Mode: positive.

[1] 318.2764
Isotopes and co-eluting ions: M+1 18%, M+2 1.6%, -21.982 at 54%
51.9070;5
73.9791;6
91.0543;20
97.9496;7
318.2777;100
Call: The ion is C19H37NNaO+. This ion alone may not settle the call. Confidence 0.98. Observed at 10.9 min. Collision energy 60.

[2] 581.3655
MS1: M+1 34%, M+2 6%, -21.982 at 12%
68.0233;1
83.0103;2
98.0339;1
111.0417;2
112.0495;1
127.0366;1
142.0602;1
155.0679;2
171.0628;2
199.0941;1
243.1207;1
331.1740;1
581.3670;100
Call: Likely formula C30H54O9 ([M+Na]+, ion C30H54NaO9+). Confidence 0.95. Observed at 10.0 min. Collision energy 60.
Ranked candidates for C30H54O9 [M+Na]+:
Anapoe-X-114, CC(C)(C)CC(C)(C)c1ccc(OCCOCCOCCOCCOCCOCCOCCOCCO)cc1 (49%)
CCCCCCCCc1ccc(OCCOCCOCCOCCOCCOCCOCCOCCO)cc1 (18%)
none of these (33%)

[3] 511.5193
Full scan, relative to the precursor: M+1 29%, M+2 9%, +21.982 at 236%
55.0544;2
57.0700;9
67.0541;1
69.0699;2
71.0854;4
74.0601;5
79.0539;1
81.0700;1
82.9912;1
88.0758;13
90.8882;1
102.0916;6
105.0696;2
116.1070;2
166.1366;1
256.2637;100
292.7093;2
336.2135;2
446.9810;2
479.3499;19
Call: Peaks explained: 256.2637 C16H34NO+, 88.0758 C4H10NO+. The ion is C32H67N2O2+. Confidence 1.00. Observed at 10.7 min. Collision energy 60.

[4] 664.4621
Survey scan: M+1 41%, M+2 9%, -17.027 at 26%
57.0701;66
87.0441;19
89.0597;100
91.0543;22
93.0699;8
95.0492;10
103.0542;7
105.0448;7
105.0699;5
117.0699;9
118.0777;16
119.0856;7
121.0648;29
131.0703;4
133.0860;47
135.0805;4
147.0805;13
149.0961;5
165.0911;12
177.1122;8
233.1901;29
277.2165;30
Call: Fragment formulas: 277.2165 C18H29O2+, 233.1901 C16H25O+, 133.0860 C6H13O3+, 121.0648 C8H9O+, 89.0597 C4H9O2+, 57.0701 C4H9+. Likely formula C34H62O11 ([M+NH4]+, ion C34H66NO11+). Confidence 0.96. Observed at 10.0 min. Collision energy 60.
Ranked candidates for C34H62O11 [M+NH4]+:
Oxtoxynol-10, CC(C)(C)CC(C)(C)c1ccc(OCCOCCOCCOCCOCCOCCOCCOCCOCCOCCO)cc1 (48%)
CCCCCCCCc1ccc(OCCOCCOCCOCCOCCOCCOCCOCCOCCOCCO)cc1 (10%)
none of these (42%)

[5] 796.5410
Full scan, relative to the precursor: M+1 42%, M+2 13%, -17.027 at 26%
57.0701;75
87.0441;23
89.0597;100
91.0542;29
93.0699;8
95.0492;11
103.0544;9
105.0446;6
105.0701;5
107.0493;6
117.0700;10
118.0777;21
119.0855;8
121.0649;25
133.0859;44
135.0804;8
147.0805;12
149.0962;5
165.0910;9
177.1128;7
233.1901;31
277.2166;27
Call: Likely formula C40H74O14 ([M+NH4]+, ion C40H78NO14+). Confidence 0.94. Observed at 10.0 min. Collision energy 60.
Ranked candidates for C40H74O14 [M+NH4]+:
Triton X-100.13, CC(C)(C)CC(C)(C)c1ccc(OCCOCCOCCOCCOCCOCCOCCOCCOCCOCCOCCOCCOCCO)cc1 (48%)
CCCCCCCCc1ccc(OCCOCCOCCOCCOCCOCCOCCOCCOCCOCCOCCOCCOCCO)cc1 (15%)
none of these (37%)

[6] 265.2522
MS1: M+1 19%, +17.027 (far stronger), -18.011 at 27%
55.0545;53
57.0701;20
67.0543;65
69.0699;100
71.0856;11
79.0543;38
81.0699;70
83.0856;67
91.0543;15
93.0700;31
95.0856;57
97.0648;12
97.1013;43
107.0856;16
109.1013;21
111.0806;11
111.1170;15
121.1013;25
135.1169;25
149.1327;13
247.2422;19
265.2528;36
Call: Fragment formulas: 83.0856 C6H11+, 81.0699 C6H9+, 69.0699 C5H9+. The ion is C18H33O+. Confidence 1.00. Observed at 10.7 min. Collision energy 60.

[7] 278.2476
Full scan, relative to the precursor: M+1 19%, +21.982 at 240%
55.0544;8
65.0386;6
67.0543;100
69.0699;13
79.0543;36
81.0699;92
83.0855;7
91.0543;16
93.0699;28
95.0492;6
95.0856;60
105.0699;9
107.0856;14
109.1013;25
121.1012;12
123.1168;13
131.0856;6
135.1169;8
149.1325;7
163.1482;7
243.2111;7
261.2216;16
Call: Assigned ions: 109.1013 C8H13+, 95.0856 C7H11+, 93.0699 C7H9+, 81.0699 C6H9+, 79.0543 C6H7+, 67.0543 C5H7+. The ion is C18H32NO+. Class: Fatty Acyls. Confidence 0.98. Observed at 10.2 min. Collision energy 60.

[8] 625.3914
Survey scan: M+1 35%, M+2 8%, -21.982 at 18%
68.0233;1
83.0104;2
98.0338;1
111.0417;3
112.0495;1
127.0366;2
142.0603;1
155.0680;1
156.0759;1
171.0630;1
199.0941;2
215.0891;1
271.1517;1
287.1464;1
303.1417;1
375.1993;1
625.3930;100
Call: Fragment formulas: 199.0941 C8H16NaO4+, 127.0366 C4H8NaO3+, 111.0417 C4H8NaO2+, 83.0104 C2H4NaO2+. Likely formula C32H58O10 ([M+Na]+, ion C32H58NaO10+). Confidence 0.95. Observed at 10.0 min. Collision energy 60.
Ranked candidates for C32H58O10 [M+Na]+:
Igepal CA, CC(C)(C)CC(C)(C)c1ccc(OCCOCCOCCOCCOCCOCCOCCOCCOCCO)cc1 (48%)
CCCCCCCCc1ccccc1OCCOCCOCCOCCOCCOCCOCCOCCOCCO (4%)
none of these (48%)

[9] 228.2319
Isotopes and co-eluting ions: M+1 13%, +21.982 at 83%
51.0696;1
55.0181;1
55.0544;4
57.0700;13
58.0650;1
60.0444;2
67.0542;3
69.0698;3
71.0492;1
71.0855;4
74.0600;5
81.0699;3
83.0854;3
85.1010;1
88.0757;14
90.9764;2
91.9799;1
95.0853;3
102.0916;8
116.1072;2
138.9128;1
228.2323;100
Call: Main product ions: 88.0757 C4H10NO+, 57.0700 C4H9+. [M+H]+ of C14H29NO: Tetradecanamide, CCCCCCCCCCCCCC(N)=O, or an isomer much like it. Confidence 0.90. Observed at 10.2 min. Collision energy 60.
Ranked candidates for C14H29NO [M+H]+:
Tetradecanamide, CCCCCCCCCCCCCC(N)=O (90%)
none of these (10%)

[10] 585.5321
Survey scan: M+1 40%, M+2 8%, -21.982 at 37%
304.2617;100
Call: The ion is C36H70N2NaO2+. This ion alone may not settle the call. Confidence 0.98. Observed at 10.7 min. Collision energy 60.

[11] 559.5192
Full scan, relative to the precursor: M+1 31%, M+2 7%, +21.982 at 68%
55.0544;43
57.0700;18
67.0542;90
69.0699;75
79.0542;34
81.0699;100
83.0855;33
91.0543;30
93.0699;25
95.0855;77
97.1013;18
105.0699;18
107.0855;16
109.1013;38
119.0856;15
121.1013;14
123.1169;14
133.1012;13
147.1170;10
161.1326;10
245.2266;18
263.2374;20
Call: Peaks explained: 109.1013 C8H13+, 95.0855 C7H11+, 81.0699 C6H9+, 69.0699 C5H9+, 67.0542 C5H7+, 55.0544 C4H7+. The ion is C36H67N2O2+. Confidence 0.95. Observed at 10.5 min. Collision energy 60.

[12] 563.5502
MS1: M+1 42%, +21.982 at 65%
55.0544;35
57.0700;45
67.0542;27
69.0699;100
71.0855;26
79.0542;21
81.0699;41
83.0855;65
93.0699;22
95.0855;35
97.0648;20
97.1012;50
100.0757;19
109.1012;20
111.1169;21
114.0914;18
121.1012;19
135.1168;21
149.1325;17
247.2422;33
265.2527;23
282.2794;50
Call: Main product ions: 282.2794 C18H36NO+, 97.1012 C7H13+, 83.0855 C6H11+, 81.0699 C6H9+, 69.0699 C5H9+, 57.0700 C4H9+. The ion is C36H71N2O2+. Class: Fatty Acyls. Confidence 1.00. Observed at 10.7 min. Collision energy 60.

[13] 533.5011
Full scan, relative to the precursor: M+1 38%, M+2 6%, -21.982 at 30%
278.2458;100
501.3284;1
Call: The ion is C32H66N2NaO2+. This ion alone may not settle the call. Confidence 0.98. Observed at 10.6 min. Collision energy 60.

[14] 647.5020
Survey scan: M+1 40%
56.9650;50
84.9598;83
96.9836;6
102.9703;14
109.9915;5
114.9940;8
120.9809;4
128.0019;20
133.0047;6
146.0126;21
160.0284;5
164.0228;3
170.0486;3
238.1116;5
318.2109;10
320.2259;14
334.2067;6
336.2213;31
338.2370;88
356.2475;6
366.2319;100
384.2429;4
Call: Not annotated. Observed at 10.7 min. Collision energy 60.

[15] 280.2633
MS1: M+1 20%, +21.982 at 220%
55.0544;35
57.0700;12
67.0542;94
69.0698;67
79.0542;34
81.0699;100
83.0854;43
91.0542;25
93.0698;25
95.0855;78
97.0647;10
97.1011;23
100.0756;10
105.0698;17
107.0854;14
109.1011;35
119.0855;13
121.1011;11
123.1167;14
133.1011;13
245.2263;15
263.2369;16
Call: Fragment formulas: 109.1011 C8H13+, 95.0855 C7H11+, 83.0854 C6H11+, 81.0699 C6H9+, 69.0698 C5H9+, 67.0542 C5H7+. The ion is C18H34NO+. Confidence 1.00. Observed at 10.5 min. Collision energy 60.

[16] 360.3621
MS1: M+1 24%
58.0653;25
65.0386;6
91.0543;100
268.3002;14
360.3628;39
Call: Peaks explained: 268.3002 C18H38N+, 91.0543 C7H7+, 65.0386 C5H5+, 58.0653 C3H8N+. [M]+ of C25H46N: Cetalkonium, CCCCCCCCCCCCCCCC[N+](C)(C)Cc1ccccc1, or an isomer much like it. Confidence 0.97. Observed at 10.0 min. Collision energy 60.
Ranked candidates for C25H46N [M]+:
Cetalkonium, CCCCCCCCCCCCCCCC[N+](C)(C)Cc1ccccc1 (97%)
none of these (3%)

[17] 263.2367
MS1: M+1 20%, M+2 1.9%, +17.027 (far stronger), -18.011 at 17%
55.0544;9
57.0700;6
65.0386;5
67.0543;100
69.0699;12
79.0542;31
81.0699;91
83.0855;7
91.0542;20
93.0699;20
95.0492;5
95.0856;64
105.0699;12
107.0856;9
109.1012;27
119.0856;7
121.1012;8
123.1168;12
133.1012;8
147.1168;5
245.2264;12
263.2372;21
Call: Fragments: 81.0699 C6H9+, 67.0543 C5H7+. The ion is C18H31O+. Confidence 1.00. Observed at 10.5 min. Collision energy 60.

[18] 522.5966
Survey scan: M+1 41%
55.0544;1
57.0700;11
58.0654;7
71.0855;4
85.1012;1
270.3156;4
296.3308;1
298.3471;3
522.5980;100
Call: Fragment formulas: 58.0654 C3H8N+, 57.0700 C4H9+. The ion is C36H76N+. Confidence 1.00. Observed at 11.1 min. Collision energy 60.

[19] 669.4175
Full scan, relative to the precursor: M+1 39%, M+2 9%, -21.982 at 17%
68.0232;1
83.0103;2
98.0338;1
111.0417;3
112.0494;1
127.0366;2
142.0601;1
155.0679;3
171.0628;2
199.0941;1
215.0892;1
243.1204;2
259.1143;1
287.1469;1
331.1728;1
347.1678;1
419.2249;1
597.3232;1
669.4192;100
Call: Fragments: 171.0628 C6H12NaO4+, 155.0679 C6H12NaO3+, 111.0417 C4H8NaO2+, 83.0103 C2H4NaO2+. Likely formula C34H62O11 ([M+Na]+, ion C34H62NaO11+). Class: Benzene and substituted derivatives. Confidence 0.99. Observed at 10.0 min. Collision energy 60.
Ranked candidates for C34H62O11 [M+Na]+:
Oxtoxynol-10, CC(C)(C)CC(C)(C)c1ccc(OCCOCCOCCOCCOCCOCCOCCOCCOCCOCCO)cc1 (49%)
CC(C)(C)CC(C)(C)c1ccccc1OCCOCCOCCOCCOCCOCCOCCOCCOCCOCCO (5%)
CCOC(COCCOCCOCCOCCOCCOCCOCCOCCO)Oc1ccc(C(C)(C)CC(C)(C)C)cc1 (4%)
CC(C)(C)c1ccc(OCCOCCOCCOCCOCCOCCOCCOCCOCCOCCO)c(C(C)(C)C)c1 (4%)
none of these (38%)

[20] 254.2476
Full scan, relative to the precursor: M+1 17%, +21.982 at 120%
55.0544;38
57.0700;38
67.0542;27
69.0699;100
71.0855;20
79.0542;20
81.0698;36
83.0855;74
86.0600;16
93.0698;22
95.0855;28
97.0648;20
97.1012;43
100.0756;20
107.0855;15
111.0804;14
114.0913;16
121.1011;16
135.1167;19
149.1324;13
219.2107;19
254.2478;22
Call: Fragment formulas: 97.1012 C7H13+, 83.0855 C6H11+, 69.0699 C5H9+, 57.0700 C4H9+. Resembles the [M+H]+ spectrum of FA 18:1 amide (m/z 282.2791); the precursor differs by -C2H4. 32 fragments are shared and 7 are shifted. So [M+H]+ of C16H31NO. Probably C2H4 fewer (chain two carbons shorter); the site is not known. Observed at 10.3 min. Collision energy 60.

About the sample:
Instrument: Thermo Q Exactive Orbitrap
Method: positive mode, data-dependent top5 MS2
Run type: pooled QC
Sample: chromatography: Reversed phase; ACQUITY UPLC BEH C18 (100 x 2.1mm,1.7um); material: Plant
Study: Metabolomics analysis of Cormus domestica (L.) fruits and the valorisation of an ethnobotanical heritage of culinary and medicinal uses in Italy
